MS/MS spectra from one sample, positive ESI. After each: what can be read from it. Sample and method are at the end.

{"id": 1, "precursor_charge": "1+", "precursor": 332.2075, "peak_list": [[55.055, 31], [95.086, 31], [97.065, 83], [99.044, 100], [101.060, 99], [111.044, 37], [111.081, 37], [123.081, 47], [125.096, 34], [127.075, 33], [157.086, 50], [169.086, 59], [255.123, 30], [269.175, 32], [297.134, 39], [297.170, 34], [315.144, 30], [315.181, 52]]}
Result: Likely formula C16H26O6 ([M+NH4]+, ion C16H30NO6+). Estimated probability 0.88. It comes off at 269 s.
Assigned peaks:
m/z 55.055 C4H7+
m/z 95.086 C7H11+
m/z 97.065 C6H9O+
m/z 99.044 C5H7O2+
m/z 101.060 C5H9O2+
m/z 111.044 C6H7O2+
m/z 111.081 C7H11O+
m/z 123.081 C8H11O+
m/z 125.096 C8H13O+
m/z 127.075 C7H11O2+
m/z 157.086 C8H13O3+
m/z 169.086 C9H13O3+
m/z 255.123 C13H19O5+
m/z 269.175 C15H25O4+
m/z 297.170 C16H25O5+
m/z 315.181 C16H27O6+

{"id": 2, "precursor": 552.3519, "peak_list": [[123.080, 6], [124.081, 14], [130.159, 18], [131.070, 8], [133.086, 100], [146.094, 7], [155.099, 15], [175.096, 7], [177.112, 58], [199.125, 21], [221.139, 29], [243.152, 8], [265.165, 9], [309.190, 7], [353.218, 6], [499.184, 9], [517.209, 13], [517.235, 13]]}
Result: No confident match or formula. It comes off at 269 s.

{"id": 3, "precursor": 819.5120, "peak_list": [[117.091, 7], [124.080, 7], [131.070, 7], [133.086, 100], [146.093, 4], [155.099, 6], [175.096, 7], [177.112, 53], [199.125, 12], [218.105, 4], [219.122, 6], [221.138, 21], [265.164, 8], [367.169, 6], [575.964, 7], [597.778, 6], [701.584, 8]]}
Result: No annotation. It comes off at 269 s.

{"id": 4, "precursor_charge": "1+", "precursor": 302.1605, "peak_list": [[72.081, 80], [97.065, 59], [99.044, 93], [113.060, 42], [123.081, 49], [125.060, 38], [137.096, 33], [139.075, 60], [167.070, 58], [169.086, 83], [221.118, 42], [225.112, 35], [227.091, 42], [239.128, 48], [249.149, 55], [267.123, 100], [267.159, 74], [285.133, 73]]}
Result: The ion is C14H24NO6+. Estimated probability 0.90. It comes off at 270 s.
Assigned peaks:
m/z 97.065 C6H9O+
m/z 99.044 C5H7O2+
m/z 113.060 C6H9O2+
m/z 123.081 C8H11O+
m/z 125.060 C7H9O2+
m/z 137.096 C9H13O+
m/z 139.075 C8H11O2+
m/z 167.070 C9H11O3+
m/z 169.086 C9H13O3+
m/z 221.118 C13H17O3+
m/z 225.112 C12H17O4+
m/z 227.091 C11H15O5+
m/z 239.128 C13H19O4+
m/z 267.123 C14H19O5+
m/z 285.133 C14H21O6+

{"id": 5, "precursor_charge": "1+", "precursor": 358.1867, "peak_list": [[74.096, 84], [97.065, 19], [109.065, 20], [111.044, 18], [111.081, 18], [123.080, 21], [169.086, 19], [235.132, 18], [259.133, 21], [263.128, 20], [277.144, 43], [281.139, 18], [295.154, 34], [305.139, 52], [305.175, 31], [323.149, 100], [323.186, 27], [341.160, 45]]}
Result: The ion is C17H28NO7+. Estimated probability 1.00. It comes off at 270 s.
Assigned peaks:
m/z 97.065 C6H9O+
m/z 109.065 C7H9O+
m/z 111.044 C6H7O2+
m/z 111.081 C7H11O+
m/z 123.080 C8H11O+
m/z 169.086 C9H13O3+
m/z 235.132 C14H19O3+
m/z 259.133 C16H19O3+
m/z 263.128 C15H19O4+
m/z 277.144 C16H21O4+
m/z 281.139 C15H21O5+
m/z 295.154 C16H23O5+
m/z 305.139 C17H21O5+
m/z 323.149 C17H23O6+
m/z 341.160 C17H25O7+

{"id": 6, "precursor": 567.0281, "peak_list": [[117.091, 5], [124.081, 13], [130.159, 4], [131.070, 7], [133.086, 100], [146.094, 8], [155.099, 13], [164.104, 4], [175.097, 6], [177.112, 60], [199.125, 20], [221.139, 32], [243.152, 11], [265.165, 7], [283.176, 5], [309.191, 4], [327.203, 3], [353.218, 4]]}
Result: Unknown. It comes off at 270 s.

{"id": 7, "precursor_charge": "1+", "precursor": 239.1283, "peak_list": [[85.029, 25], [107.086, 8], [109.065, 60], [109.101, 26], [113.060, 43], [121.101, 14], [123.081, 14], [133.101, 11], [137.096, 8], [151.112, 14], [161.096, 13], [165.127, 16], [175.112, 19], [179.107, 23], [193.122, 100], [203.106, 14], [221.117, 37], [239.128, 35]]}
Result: The ion is C13H19O4+. Estimated probability 1.00. It comes off at 270 s.
Assigned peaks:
m/z 85.029 C4H5O2+
m/z 107.086 C8H11+
m/z 109.065 C7H9O+
m/z 109.101 C8H13+
m/z 113.060 C6H9O2+
m/z 121.101 C9H13+
m/z 123.081 C8H11O+
m/z 133.101 C10H13+
m/z 137.096 C9H13O+
m/z 151.112 C10H15O+
m/z 161.096 C11H13O+
m/z 165.127 C11H17O+
m/z 175.112 C12H15O+
m/z 179.107 C11H15O2+
m/z 193.122 C12H17O2+
m/z 203.106 C13H15O2+
m/z 221.117 C13H17O3+
m/z 239.128 C13H19O4+ precursor

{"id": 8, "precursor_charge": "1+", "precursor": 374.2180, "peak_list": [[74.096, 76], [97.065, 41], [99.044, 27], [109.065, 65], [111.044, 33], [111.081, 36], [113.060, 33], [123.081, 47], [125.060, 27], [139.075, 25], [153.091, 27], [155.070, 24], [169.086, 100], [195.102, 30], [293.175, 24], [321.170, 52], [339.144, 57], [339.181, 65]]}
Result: The ion is C18H32NO7+. Estimated probability 0.99. It comes off at 271 s.
Assigned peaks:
m/z 97.065 C6H9O+
m/z 99.044 C5H7O2+
m/z 109.065 C7H9O+
m/z 111.044 C6H7O2+
m/z 111.081 C7H11O+
m/z 113.060 C6H9O2+
m/z 123.081 C8H11O+
m/z 125.060 C7H9O2+
m/z 139.075 C8H11O2+
m/z 153.091 C9H13O2+
m/z 155.070 C8H11O3+
m/z 169.086 C9H13O3+
m/z 195.102 C11H15O3+
m/z 293.175 C17H25O4+
m/z 321.170 C18H25O5+
m/z 339.181 C18H27O6+

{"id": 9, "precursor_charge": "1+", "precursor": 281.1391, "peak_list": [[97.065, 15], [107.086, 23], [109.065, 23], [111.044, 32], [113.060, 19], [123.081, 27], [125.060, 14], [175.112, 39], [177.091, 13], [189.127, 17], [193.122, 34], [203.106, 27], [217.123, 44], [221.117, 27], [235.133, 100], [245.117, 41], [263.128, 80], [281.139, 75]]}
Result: The ion is C15H21O5+. Estimated probability 1.00. It comes off at 272 s.
Assigned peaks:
m/z 97.065 C6H9O+
m/z 107.086 C8H11+
m/z 109.065 C7H9O+
m/z 111.044 C6H7O2+
m/z 113.060 C6H9O2+
m/z 123.081 C8H11O+
m/z 125.060 C7H9O2+
m/z 175.112 C12H15O+
m/z 177.091 C11H13O2+
m/z 189.127 C13H17O+
m/z 193.122 C12H17O2+
m/z 203.106 C13H15O2+
m/z 217.123 C14H17O2+
m/z 221.117 C13H17O3+
m/z 235.133 C14H19O3+
m/z 245.117 C15H17O3+
m/z 263.128 C15H19O4+
m/z 281.139 C15H21O5+ precursor

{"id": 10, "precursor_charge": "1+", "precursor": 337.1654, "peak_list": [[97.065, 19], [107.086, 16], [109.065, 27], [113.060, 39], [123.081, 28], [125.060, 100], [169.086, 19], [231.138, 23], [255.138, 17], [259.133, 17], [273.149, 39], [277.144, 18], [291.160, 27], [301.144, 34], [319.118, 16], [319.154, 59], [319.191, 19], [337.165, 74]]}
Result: The ion is C18H25O6+. Estimated probability 0.99. It comes off at 272 s.
Assigned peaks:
m/z 97.065 C6H9O+
m/z 107.086 C8H11+
m/z 109.065 C7H9O+
m/z 113.060 C6H9O2+
m/z 123.081 C8H11O+
m/z 125.060 C7H9O2+
m/z 169.086 C9H13O3+
m/z 231.138 C15H19O2+
m/z 255.138 C17H19O2+
m/z 259.133 C16H19O3+
m/z 273.149 C17H21O3+
m/z 277.144 C16H21O4+
m/z 291.160 C17H23O4+
m/z 301.144 C18H21O4+
m/z 319.154 C18H23O5+
m/z 337.165 C18H25O6+ precursor

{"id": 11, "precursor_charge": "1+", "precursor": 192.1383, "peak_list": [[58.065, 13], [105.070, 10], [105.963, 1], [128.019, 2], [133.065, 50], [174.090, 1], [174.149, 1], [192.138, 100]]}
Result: The ion is C12H18NO+. Estimated probability 0.91. It comes off at 273 s.
Assigned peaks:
m/z 58.065 C3H8N+
m/z 105.070 C8H9+
m/z 133.065 C9H9O+
m/z 192.138 C12H18NO+ precursor
Chance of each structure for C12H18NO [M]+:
0.30 (4-acetylphenyl)methyl-trimethylazanium, CC(=O)c1ccc(C[N+](C)(C)C)cc1
0.70 not listed

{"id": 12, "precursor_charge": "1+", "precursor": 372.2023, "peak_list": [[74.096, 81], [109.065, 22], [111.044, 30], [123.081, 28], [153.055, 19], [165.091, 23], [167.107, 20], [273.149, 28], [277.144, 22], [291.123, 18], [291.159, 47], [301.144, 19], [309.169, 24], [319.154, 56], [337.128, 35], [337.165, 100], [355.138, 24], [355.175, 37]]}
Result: The ion is C18H30NO7+. Estimated probability 0.99. It comes off at 273 s.
Assigned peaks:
m/z 109.065 C7H9O+
m/z 111.044 C6H7O2+
m/z 123.081 C8H11O+
m/z 153.055 C8H9O3+
m/z 165.091 C10H13O2+
m/z 167.107 C10H15O2+
m/z 273.149 C17H21O3+
m/z 277.144 C16H21O4+
m/z 291.123 C16H19O5+
m/z 291.159 C17H23O4+
m/z 301.144 C18H21O4+
m/z 309.169 C17H25O5+
m/z 319.154 C18H23O5+
m/z 337.165 C18H25O6+
m/z 355.175 C18H27O7+

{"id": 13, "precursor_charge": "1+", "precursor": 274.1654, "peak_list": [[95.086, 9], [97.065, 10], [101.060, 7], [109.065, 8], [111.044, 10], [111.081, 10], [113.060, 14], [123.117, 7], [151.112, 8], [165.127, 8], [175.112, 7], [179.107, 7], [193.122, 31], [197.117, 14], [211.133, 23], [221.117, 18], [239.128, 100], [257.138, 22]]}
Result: Likely formula C13H20O5 ([M+NH4]+, ion C13H24NO5+). Estimated probability 0.96. It comes off at 273 s.
Assigned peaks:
m/z 95.086 C7H11+
m/z 97.065 C6H9O+
m/z 101.060 C5H9O2+
m/z 109.065 C7H9O+
m/z 111.044 C6H7O2+
m/z 111.081 C7H11O+
m/z 113.060 C6H9O2+
m/z 123.117 C9H15+
m/z 151.112 C10H15O+
m/z 165.127 C11H17O+
m/z 175.112 C12H15O+
m/z 179.107 C11H15O2+
m/z 193.122 C12H17O2+
m/z 197.117 C11H17O3+
m/z 211.133 C12H19O3+
m/z 221.117 C13H17O3+
m/z 239.128 C13H19O4+
m/z 257.138 C13H21O5+
Chance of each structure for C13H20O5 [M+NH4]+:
0.37 CC1CC(C)(C2OC(=O)C(C)C(O)C2C)OC1=O
0.08 CC(=O)C1(C)CC2(O)CC(C)(C(C)=O)OC2(C)O1
0.55 not listed

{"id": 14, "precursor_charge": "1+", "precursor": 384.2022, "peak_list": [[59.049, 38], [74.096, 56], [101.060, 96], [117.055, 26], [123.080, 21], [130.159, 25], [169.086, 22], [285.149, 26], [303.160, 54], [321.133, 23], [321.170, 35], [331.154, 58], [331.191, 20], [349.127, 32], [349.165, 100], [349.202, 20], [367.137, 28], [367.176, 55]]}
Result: The ion is C19H30NO7+. Estimated probability 0.99. It comes off at 273 s.
Assigned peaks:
m/z 59.049 C3H7O+
m/z 101.060 C5H9O2+
m/z 117.055 C5H9O3+
m/z 123.080 C8H11O+
m/z 169.086 C9H13O3+
m/z 285.149 C18H21O3+
m/z 303.160 C18H23O4+
m/z 321.133 C17H21O6+
m/z 321.170 C18H25O5+
m/z 331.154 C19H23O5+
m/z 349.165 C19H25O6+
m/z 367.176 C19H27O7+

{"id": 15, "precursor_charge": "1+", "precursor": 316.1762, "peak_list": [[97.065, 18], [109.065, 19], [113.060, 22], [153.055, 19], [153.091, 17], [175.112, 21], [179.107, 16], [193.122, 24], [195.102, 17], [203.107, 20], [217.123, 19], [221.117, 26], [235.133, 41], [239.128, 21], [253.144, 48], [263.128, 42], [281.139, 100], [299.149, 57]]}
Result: The ion is C15H26NO6+. Estimated probability 1.00. It comes off at 274 s.
Assigned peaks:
m/z 97.065 C6H9O+
m/z 109.065 C7H9O+
m/z 113.060 C6H9O2+
m/z 153.055 C8H9O3+
m/z 153.091 C9H13O2+
m/z 175.112 C12H15O+
m/z 179.107 C11H15O2+
m/z 193.122 C12H17O2+
m/z 195.102 C11H15O3+
m/z 203.107 C13H15O2+
m/z 217.123 C14H17O2+
m/z 221.117 C13H17O3+
m/z 235.133 C14H19O3+
m/z 239.128 C13H19O4+
m/z 253.144 C14H21O4+
m/z 263.128 C15H19O4+
m/z 281.139 C15H21O5+
m/z 299.149 C15H23O6+

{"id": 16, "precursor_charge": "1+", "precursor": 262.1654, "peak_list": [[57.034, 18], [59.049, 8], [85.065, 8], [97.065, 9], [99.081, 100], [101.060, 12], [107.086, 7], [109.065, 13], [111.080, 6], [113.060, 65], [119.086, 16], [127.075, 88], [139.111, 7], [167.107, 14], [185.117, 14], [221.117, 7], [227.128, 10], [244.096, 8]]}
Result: Likely formula C12H20O5 ([M+NH4]+, ion C12H24NO5+). Estimated probability 0.95. It comes off at 274 s.
Assigned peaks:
m/z 57.034 C3H5O+
m/z 59.049 C3H7O+
m/z 85.065 C5H9O+
m/z 97.065 C6H9O+
m/z 99.081 C6H11O+
m/z 101.060 C5H9O2+
m/z 107.086 C8H11+
m/z 109.065 C7H9O+
m/z 111.080 C7H11O+
m/z 113.060 C6H9O2+
m/z 119.086 C9H11+
m/z 127.075 C7H11O2+
m/z 139.111 C9H15O+
m/z 167.107 C10H15O2+
m/z 185.117 C10H17O3+
m/z 227.128 C12H19O4+

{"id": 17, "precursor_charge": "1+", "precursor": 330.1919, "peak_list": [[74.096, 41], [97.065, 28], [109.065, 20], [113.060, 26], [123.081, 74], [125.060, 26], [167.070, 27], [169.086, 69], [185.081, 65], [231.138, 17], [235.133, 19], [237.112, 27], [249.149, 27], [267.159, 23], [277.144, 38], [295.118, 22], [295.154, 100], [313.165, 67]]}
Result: The ion is C16H28NO6+. Estimated probability 1.00. It comes off at 275 s.
Assigned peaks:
m/z 97.065 C6H9O+
m/z 109.065 C7H9O+
m/z 113.060 C6H9O2+
m/z 123.081 C8H11O+
m/z 125.060 C7H9O2+
m/z 167.070 C9H11O3+
m/z 169.086 C9H13O3+
m/z 185.081 C9H13O4+
m/z 231.138 C15H19O2+
m/z 235.133 C14H19O3+
m/z 237.112 C13H17O4+
m/z 249.149 C15H21O3+
m/z 267.159 C15H23O4+
m/z 277.144 C16H21O4+
m/z 295.154 C16H23O5+
m/z 313.165 C16H25O6+

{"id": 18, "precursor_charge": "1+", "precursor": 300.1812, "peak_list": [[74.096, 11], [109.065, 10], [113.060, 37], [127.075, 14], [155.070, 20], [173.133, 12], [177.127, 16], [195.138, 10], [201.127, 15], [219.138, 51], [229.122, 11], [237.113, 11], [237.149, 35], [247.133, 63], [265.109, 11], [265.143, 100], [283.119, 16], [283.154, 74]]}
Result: The ion is C15H26NO5+. Estimated probability 1.00. It comes off at 277 s.
Assigned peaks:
m/z 109.065 C7H9O+
m/z 113.060 C6H9O2+
m/z 127.075 C7H11O2+
m/z 155.070 C8H11O3+
m/z 173.133 C13H17+
m/z 177.127 C12H17O+
m/z 195.138 C12H19O2+
m/z 201.127 C14H17O+
m/z 219.138 C14H19O2+
m/z 229.122 C15H17O2+
m/z 237.113 C13H17O4+
m/z 237.149 C14H21O3+
m/z 247.133 C15H19O3+
m/z 265.143 C15H21O4+
m/z 283.154 C15H23O5+

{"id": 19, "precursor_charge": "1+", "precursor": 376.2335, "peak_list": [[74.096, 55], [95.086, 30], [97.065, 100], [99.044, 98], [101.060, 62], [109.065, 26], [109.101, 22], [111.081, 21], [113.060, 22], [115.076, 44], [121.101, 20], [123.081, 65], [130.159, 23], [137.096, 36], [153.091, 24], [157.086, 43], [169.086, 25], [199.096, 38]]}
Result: The ion is C18H34NO7+. Estimated probability 0.98. It comes off at 278 s.
Assigned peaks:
m/z 95.086 C7H11+
m/z 97.065 C6H9O+
m/z 99.044 C5H7O2+
m/z 101.060 C5H9O2+
m/z 109.065 C7H9O+
m/z 109.101 C8H13+
m/z 111.081 C7H11O+
m/z 113.060 C6H9O2+
m/z 115.076 C6H11O2+
m/z 121.101 C9H13+
m/z 123.081 C8H11O+
m/z 137.096 C9H13O+
m/z 153.091 C9H13O2+
m/z 157.086 C8H13O3+
m/z 169.086 C9H13O3+
m/z 199.096 C10H15O4+

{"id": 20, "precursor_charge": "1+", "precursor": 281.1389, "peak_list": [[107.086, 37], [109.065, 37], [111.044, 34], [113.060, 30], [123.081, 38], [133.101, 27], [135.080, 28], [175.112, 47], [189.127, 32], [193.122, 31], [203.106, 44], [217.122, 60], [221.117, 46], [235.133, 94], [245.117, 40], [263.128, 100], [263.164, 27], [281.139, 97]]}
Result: The ion is C15H21O5+. Estimated probability 1.00. May be an in-source fragment of scan 15. It comes off at 278 s.
Assigned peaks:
m/z 107.086 C8H11+
m/z 109.065 C7H9O+
m/z 111.044 C6H7O2+
m/z 113.060 C6H9O2+
m/z 123.081 C8H11O+
m/z 133.101 C10H13+
m/z 135.080 C9H11O+
m/z 175.112 C12H15O+
m/z 189.127 C13H17O+
m/z 193.122 C12H17O2+
m/z 203.106 C13H15O2+
m/z 217.122 C14H17O2+
m/z 221.117 C13H17O3+
m/z 235.133 C14H19O3+
m/z 245.117 C15H17O3+
m/z 263.128 C15H19O4+
m/z 281.139 C15H21O5+ precursor

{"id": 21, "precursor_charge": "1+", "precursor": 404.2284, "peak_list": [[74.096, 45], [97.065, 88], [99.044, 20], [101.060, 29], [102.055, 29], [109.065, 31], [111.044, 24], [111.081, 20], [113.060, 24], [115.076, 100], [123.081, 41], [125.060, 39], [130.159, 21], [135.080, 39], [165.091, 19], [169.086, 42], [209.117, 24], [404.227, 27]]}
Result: The ion is C19H34NO8+. Estimated probability 0.92. It comes off at 278 s.
Assigned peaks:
m/z 97.065 C6H9O+
m/z 99.044 C5H7O2+
m/z 101.060 C5H9O2+
m/z 109.065 C7H9O+
m/z 111.044 C6H7O2+
m/z 111.081 C7H11O+
m/z 113.060 C6H9O2+
m/z 115.076 C6H11O2+
m/z 123.081 C8H11O+
m/z 125.060 C7H9O2+
m/z 135.080 C9H11O+
m/z 165.091 C10H13O2+
m/z 169.086 C9H13O3+
m/z 209.117 C12H17O3+
m/z 404.227 C19H34NO8+ precursor

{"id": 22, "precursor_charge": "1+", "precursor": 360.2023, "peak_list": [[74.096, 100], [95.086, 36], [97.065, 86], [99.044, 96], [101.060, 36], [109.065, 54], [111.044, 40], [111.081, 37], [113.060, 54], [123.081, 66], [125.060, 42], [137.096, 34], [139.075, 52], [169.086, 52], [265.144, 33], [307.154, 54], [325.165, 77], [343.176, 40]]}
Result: The ion is C17H30NO7+. Estimated probability 0.97. It comes off at 278 s.
Assigned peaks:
m/z 95.086 C7H11+
m/z 97.065 C6H9O+
m/z 99.044 C5H7O2+
m/z 101.060 C5H9O2+
m/z 109.065 C7H9O+
m/z 111.044 C6H7O2+
m/z 111.081 C7H11O+
m/z 113.060 C6H9O2+
m/z 123.081 C8H11O+
m/z 125.060 C7H9O2+
m/z 137.096 C9H13O+
m/z 139.075 C8H11O2+
m/z 169.086 C9H13O3+
m/z 265.144 C15H21O4+
m/z 307.154 C17H23O5+
m/z 325.165 C17H25O6+
m/z 343.176 C17H27O7+

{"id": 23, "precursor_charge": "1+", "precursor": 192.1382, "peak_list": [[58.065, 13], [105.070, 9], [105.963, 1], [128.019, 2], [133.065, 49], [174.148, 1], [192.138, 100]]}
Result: The ion is C12H18NO+. Estimated probability 0.91. It comes off at 279 s.
Assigned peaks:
m/z 58.065 C3H8N+
m/z 105.070 C8H9+
m/z 133.065 C9H9O+
m/z 192.138 C12H18NO+ precursor
Chance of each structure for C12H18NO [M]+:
0.30 (4-acetylphenyl)methyl-trimethylazanium, CC(=O)c1ccc(C[N+](C)(C)C)cc1
0.70 not listed

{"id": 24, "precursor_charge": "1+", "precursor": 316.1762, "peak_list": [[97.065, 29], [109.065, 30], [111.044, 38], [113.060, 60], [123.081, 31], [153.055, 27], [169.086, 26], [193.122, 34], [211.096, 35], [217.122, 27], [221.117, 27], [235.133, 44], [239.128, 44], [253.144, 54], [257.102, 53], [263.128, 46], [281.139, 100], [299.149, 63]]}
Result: The ion is C15H26NO6+. Estimated probability 1.00. It comes off at 280 s.
Assigned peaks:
m/z 97.065 C6H9O+
m/z 109.065 C7H9O+
m/z 111.044 C6H7O2+
m/z 113.060 C6H9O2+
m/z 123.081 C8H11O+
m/z 153.055 C8H9O3+
m/z 169.086 C9H13O3+
m/z 193.122 C12H17O2+
m/z 211.096 C11H15O4+
m/z 217.122 C14H17O2+
m/z 221.117 C13H17O3+
m/z 235.133 C14H19O3+
m/z 239.128 C13H19O4+
m/z 253.144 C14H21O4+
m/z 257.102 C12H17O6+
m/z 263.128 C15H19O4+
m/z 281.139 C15H21O5+
m/z 299.149 C15H23O6+

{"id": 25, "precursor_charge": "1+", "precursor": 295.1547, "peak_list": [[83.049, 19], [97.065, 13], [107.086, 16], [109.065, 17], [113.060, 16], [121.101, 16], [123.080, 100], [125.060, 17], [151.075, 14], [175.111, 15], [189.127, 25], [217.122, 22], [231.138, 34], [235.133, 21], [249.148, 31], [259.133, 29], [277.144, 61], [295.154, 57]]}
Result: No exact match. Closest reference: artemisinin, CC1CCC2C(C)C(=O)OC3OC4(C)CCC1C32OO4 ([M+H-H2O]+ 265.1434), shifted by +30.0106 (+CH2O). That gives C16H23O5+. Treat the relationship as a lead only. It comes off at 280 s.
Assigned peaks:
m/z 97.065 C6H9O+
m/z 107.086 C8H11+
m/z 109.065 C7H9O+
m/z 121.101 C9H13+
m/z 123.080 C8H11O+
m/z 125.060 C7H9O2+
m/z 151.075 C9H11O2+
m/z 175.111 C12H15O+
m/z 189.127 C13H17O+
m/z 217.122 C14H17O2+
m/z 231.138 C15H19O2+
m/z 235.133 C14H19O3+
m/z 249.148 C15H21O3+
m/z 259.133 C16H19O3+
m/z 277.144 C16H21O4+
m/z 295.154 C16H23O5+ precursor

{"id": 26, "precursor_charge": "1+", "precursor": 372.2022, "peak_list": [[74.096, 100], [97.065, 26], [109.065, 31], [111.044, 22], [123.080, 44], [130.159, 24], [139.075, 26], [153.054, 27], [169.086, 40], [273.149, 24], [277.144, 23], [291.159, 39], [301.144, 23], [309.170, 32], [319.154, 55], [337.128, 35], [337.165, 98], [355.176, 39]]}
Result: The ion is C18H30NO7+. Estimated probability 0.99. It comes off at 282 s.
Assigned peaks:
m/z 97.065 C6H9O+
m/z 109.065 C7H9O+
m/z 111.044 C6H7O2+
m/z 123.080 C8H11O+
m/z 139.075 C8H11O2+
m/z 153.054 C8H9O3+
m/z 169.086 C9H13O3+
m/z 273.149 C17H21O3+
m/z 277.144 C16H21O4+
m/z 291.159 C17H23O4+
m/z 301.144 C18H21O4+
m/z 309.170 C17H25O5+
m/z 319.154 C18H23O5+
m/z 337.165 C18H25O6+
m/z 355.176 C18H27O7+

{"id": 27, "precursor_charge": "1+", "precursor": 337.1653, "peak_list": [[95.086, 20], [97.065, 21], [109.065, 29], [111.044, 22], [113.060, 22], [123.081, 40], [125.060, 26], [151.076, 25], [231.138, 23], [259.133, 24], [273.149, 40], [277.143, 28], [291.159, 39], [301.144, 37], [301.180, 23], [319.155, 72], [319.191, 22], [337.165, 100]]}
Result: The ion is C18H25O6+. Estimated probability 0.99. It comes off at 283 s.
Assigned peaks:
m/z 95.086 C7H11+
m/z 97.065 C6H9O+
m/z 109.065 C7H9O+
m/z 111.044 C6H7O2+
m/z 113.060 C6H9O2+
m/z 123.081 C8H11O+
m/z 125.060 C7H9O2+
m/z 151.076 C9H11O2+
m/z 231.138 C15H19O2+
m/z 259.133 C16H19O3+
m/z 273.149 C17H21O3+
m/z 277.143 C16H21O4+
m/z 291.159 C17H23O4+
m/z 301.144 C18H21O4+
m/z 319.155 C18H23O5+
m/z 337.165 C18H25O6+ precursor

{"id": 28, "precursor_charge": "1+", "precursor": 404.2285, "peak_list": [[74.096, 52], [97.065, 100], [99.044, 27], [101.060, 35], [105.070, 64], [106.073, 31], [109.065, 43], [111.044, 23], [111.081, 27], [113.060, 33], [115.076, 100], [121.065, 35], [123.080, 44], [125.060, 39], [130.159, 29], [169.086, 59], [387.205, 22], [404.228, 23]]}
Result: The ion is C19H34NO8+. Estimated probability 0.92. It comes off at 284 s.
Assigned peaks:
m/z 97.065 C6H9O+
m/z 99.044 C5H7O2+
m/z 101.060 C5H9O2+
m/z 105.070 C8H9+
m/z 109.065 C7H9O+
m/z 111.044 C6H7O2+
m/z 111.081 C7H11O+
m/z 113.060 C6H9O2+
m/z 115.076 C6H11O2+
m/z 121.065 C8H9O+
m/z 123.080 C8H11O+
m/z 125.060 C7H9O2+
m/z 169.086 C9H13O3+
m/z 404.228 C19H34NO8+ precursor

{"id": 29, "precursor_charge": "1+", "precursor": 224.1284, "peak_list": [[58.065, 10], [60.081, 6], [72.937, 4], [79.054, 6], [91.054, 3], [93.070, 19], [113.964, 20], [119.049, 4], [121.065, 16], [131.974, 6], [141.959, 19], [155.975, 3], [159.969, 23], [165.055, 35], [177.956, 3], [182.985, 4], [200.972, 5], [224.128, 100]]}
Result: The ion is C12H18NO3+. Estimated probability 1.00. It comes off at 284 s.
Assigned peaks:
m/z 58.065 C3H8N+
m/z 60.081 C3H10N+
m/z 79.054 C6H7+
m/z 91.054 C7H7+
m/z 93.070 C7H9+
m/z 119.049 C8H7O+
m/z 121.065 C8H9O+
m/z 165.055 C9H9O3+
m/z 224.128 C12H18NO3+ precursor

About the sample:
Species named by the depositors: Cyanobacteria
Instrument: Q Exactive
Preparation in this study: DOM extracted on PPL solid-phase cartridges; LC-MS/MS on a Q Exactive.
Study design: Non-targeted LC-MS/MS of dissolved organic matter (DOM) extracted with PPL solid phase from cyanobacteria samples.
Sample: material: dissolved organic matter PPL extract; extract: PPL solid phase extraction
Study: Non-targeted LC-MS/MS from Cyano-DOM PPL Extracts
